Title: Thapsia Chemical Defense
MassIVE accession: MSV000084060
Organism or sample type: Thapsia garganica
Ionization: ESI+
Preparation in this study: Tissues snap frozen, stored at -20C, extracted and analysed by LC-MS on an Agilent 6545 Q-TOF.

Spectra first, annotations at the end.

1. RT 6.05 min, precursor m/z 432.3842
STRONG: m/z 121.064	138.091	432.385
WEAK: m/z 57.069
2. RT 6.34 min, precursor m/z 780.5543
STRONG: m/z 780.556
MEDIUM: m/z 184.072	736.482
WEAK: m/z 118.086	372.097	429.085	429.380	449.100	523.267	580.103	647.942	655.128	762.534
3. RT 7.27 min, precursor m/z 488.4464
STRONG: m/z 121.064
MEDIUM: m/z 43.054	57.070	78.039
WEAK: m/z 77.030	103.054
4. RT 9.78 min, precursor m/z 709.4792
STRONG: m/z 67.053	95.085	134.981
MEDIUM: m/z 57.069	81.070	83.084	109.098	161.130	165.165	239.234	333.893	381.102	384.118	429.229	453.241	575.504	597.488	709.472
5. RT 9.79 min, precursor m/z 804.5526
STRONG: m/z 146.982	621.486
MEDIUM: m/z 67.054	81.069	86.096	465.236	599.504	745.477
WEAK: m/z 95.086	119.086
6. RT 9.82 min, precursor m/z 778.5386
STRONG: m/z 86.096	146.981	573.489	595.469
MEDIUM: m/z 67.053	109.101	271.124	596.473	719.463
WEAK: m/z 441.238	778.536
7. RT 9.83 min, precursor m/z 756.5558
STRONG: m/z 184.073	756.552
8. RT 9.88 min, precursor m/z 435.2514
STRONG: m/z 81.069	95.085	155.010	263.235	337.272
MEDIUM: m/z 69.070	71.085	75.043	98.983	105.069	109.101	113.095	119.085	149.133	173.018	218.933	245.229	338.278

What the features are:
1 (432.3842): Level 2: C28H49NO2 | [M+H]+ | C(CCCCCCCCCCCCCC)CCCCC(=O)NCCc1ccc(O)cc1 Chain, branch and double-bond positions are not determined. (Phenols).
Fragment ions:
  m/z 57.069 C4H9+
  m/z 121.064 C8H9O+
  m/z 138.091 C8H12NO+
  m/z 432.385 C28H50NO2+ (precursor)
2 (780.5543): phosphatidylcholine; PC 36:5; C44H78NO8P; [M+H]+.
Fragment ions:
  m/z 118.086 C5H12NO2+
  m/z 184.072 C5H15NO4P+
  m/z 780.556 C44H79NO8P+ (precursor)
3 (488.4464): The ion is C32H58NO2+.
Fragment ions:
  m/z 43.054 C3H7+
  m/z 57.070 C4H9+
  m/z 103.054 C8H7+
  m/z 121.064 C8H9O+
4 (709.4792): Likely formula C38H71O8P ([M+Na]+, ion C38H71NaO8P+). Likely class: Glycerophospholipids.
Fragment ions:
  m/z 57.069 C4H9+
  m/z 67.053 C5H7+
  m/z 81.070 C6H9+
  m/z 95.085 C7H11+
  m/z 134.981 CH5NaO4P+
  m/z 165.165 C12H21+
  m/z 709.472 C38H71NaO8P+ (precursor)
Chance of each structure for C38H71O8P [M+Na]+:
  30% CCCCCC=CCC=CCCCCCCCC(=O)OC(COC(=O)CCCCCCCCCCCCCCC)COP(=O)(O)OC
  8% CCCCCCC=CCC=CCCCCCCCC(=O)OC(COC(=O)CCCCCCCCCCCCCC)COP(=O)(O)OC
  4% CCCCC=CCC=CCCCCCCCC(=O)OC(COC(=O)CCCCCCCCCCCCCCCC)COP(=O)(O)OC
  4% CCCCCC=CCC=CCCCCCCCCCC(=O)OC(COC(=O)CCCCCCCCCCCCC)COP(=O)(O)OC
  3% CCCCCC=CCC=CCCCCCCCC(=O)OCC(COP(=O)(O)OC)OC(=O)CCCCCCCCCCCCCCC (in silico)
  51% not listed
5 (804.5526): Likely formula C44H80NO8P ([M+Na]+, ion C44H80NNaO8P+). Likely class: Glycerophospholipids.
Fragment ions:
  m/z 67.054 C5H7+
  m/z 81.069 C6H9+
  m/z 86.096 C5H12N+
  m/z 95.086 C7H11+
  m/z 119.086 C9H11+
  m/z 146.982 C2H5NaO4P+
  m/z 745.477 C41H71NaO8P+
6 (778.5386): Likely formula C42H78NO8P ([M+Na]+, ion C42H78NNaO8P+). Likely class: Glycerophospholipids.
Fragment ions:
  m/z 86.096 C5H12N+
  m/z 109.101 C8H13+
  m/z 146.981 C2H5NaO4P+
  m/z 573.489 C37H65O4+
  m/z 719.463 C39H69NaO8P+
  m/z 778.536 C42H78NNaO8P+ (precursor)
7 (756.5558): Fragments are those of a phosphatidylcholine. Mass fits PC 34:3, C42H78NO8P, as [M+H]+.
Fragment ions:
  m/z 184.073 C5H15NO4P+
  m/z 756.552 C42H79NO8P+ (precursor)
8 (435.2514): Lipid LPA 18:2 (C21H39O7P, [M+H]+); chains and positions are not fixed.
Fragment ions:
  m/z 69.070 C5H9+
  m/z 71.085 C5H11+
  m/z 75.043 C3H7O2+
  m/z 81.069 C6H9+
  m/z 95.085 C7H11+
  m/z 98.983 H4O4P+
  m/z 105.069 C8H9+
  m/z 109.101 C8H13+
  m/z 113.095 C7H13O+
  m/z 119.085 C9H11+
  m/z 149.133 C11H17+
  m/z 155.010 C3H8O5P+
  m/z 263.235 C18H31O+
  m/z 337.272 C21H37O3+
